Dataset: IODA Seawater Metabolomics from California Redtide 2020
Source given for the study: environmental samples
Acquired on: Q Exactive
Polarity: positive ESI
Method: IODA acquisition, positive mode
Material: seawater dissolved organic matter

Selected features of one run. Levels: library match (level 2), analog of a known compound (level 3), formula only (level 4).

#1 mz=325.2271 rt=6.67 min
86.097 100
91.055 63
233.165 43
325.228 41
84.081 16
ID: [M]+ of Denatonium (C21H29N2O); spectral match. CC[N+](CC)(CC(=O)Nc1c(C)cccc1C)Cc1ccccc1.
Peak formulas, by exact mass: 325.228 = C21H29N2O+ (precursor); 233.165 = C14H21N2O+; 91.055 = C7H7+ benzyl/tropylium; 86.097 = C5H12N+; 84.081 = C5H10N+

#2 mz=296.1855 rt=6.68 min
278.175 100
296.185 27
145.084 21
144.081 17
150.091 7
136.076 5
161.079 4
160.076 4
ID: Ion C16H26NO4+, likely [M+H]+ of C16H25NO4; structure open. (p = 0.83).
Peak formulas, by exact mass: 296.185 = C16H26NO4+ (precursor); 278.175 = C16H24NO3+; 150.091 = C9H12NO+; 144.081 = C10H10N+; 136.076 = C8H10NO+

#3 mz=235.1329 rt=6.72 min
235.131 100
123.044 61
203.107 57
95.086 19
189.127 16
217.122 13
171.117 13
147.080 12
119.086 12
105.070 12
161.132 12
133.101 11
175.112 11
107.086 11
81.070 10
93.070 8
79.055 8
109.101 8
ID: Not annotated.

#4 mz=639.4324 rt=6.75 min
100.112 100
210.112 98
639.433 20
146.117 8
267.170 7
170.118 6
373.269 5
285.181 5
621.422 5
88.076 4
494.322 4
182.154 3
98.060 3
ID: Ion C33H59N4O8+, likely [M+H]+ of C33H58N4O8; structure open. (p = 0.84).
Peak formulas, by exact mass: 639.433 = C33H59N4O8+ (precursor); 621.422 = C33H57N4O7+; 373.269 = C19H37N2O5+; 285.181 = C14H25N2O4+; 267.170 = C14H23N2O3+; 210.112 = C11H16NO3+; 170.118 = C9H16NO2+; 146.117 = C7H16NO2+; 100.112 = C6H14N+; 88.076 = C4H10NO+
Ranked candidates for C33H58N4O8 [M+H]+: Sporidesmolide-I, CC(C)CC1N=C(O)C(C(C)C)N=C(O)C(C(C)C)OC(=O)C(CC(C)C)N(C)C(=O)C(C(C)C)N=C(O)C(C(C)C)OC1=O 9%; CC(C)CC1NC(=O)C(C(C)C)NC(=O)CC(C)COC(=O)C(CC(C)C)N(C)C(=O)C(C(C)C)NC(=O)C(C(C)C)OC1=O 7%; not listed 84%

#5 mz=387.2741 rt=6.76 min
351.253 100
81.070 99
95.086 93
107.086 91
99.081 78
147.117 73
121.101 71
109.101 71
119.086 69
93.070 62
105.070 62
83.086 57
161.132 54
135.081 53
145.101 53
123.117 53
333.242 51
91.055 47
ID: Ion C21H39O6+, likely [M+H]+ of C21H38O6; structure open. (p = 0.82).
Peak formulas, by exact mass: 351.253 = C21H35O4+; 333.242 = C21H33O3+; 161.132 = C12H17+; 147.117 = C11H15+; 135.081 = C9H11O+; 123.117 = C9H15+; 119.086 = C9H11+; 109.101 = C8H13+; 107.086 = C8H11+; 105.070 = C8H9+; 99.081 = C6H11O+; 95.086 = C7H11+; 93.070 = C7H9+; 91.055 = C7H7+; 83.086 = C6H11+; 81.070 = C6H9+

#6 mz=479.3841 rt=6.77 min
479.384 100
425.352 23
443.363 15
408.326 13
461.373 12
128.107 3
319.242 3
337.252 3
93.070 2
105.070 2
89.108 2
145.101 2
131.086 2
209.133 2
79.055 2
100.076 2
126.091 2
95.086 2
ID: C28H50N2O4, [M+H]+: Putrescine-CA or an isomer (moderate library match). CC(CCC(=O)NCCCCN)C1CCC2C3C(O)CC4CC(O)CCC4(C)C3CC(O)C12C.
Peak formulas, by exact mass: 479.384 = C28H51N2O4+ (precursor); 461.373 = C28H49N2O3+; 443.363 = C28H47N2O2+; 425.352 = C28H45N2O+; 408.326 = C28H42NO+; 209.133 = C16H17+; 128.107 = C7H14NO+; 126.091 = C7H12NO+; 105.070 = C8H9+; 100.076 = C5H10NO+; 95.086 = C7H11+; 89.108 = C4H13N2+

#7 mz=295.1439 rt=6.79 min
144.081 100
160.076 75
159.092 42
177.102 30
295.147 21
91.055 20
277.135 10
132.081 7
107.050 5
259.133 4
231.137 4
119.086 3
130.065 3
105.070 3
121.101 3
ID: Ion C18H19N2O2+, likely [M+H]+ of C18H18N2O2; structure open. (p = 0.98).
Peak formulas, by exact mass: 295.147 = C18H19N2O2+ (precursor); 177.102 = C10H13N2O+; 160.076 = C10H10NO+; 159.092 = C10H11N2+; 144.081 = C10H10N+; 132.081 = C9H10N+; 107.050 = C7H7O+; 91.055 = C7H7+

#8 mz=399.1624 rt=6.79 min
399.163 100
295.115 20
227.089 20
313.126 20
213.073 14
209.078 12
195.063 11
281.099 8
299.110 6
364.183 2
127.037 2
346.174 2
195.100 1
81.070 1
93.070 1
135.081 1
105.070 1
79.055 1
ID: Ion C17H28NaO9+, likely [M+Na]+ of C17H28O9; structure open. (p = 0.99).
Peak formulas, by exact mass: 399.163 = C17H28NaO9+ (precursor); 313.126 = C13H22NaO7+; 299.110 = C12H20NaO7+; 295.115 = C13H20NaO6+; 281.099 = C12H18NaO6+; 227.089 = C9H16NaO5+; 213.073 = C8H14NaO5+; 209.078 = C9H14NaO4+; 195.100 = C9H16NaO3+; 195.063 = C8H12NaO4+; 135.081 = C9H11O+; 127.037 = C4H8NaO3+; 105.070 = C8H9+; 93.070 = C7H9+; 81.070 = C6H9+
Ranked candidates for C17H28O9 [M+Na]+: COC(=O)CC(C)OC(=O)CC(C)OC(=O)CC(C)OC(=O)CC(C)O (in silico) 10%; not listed 90%
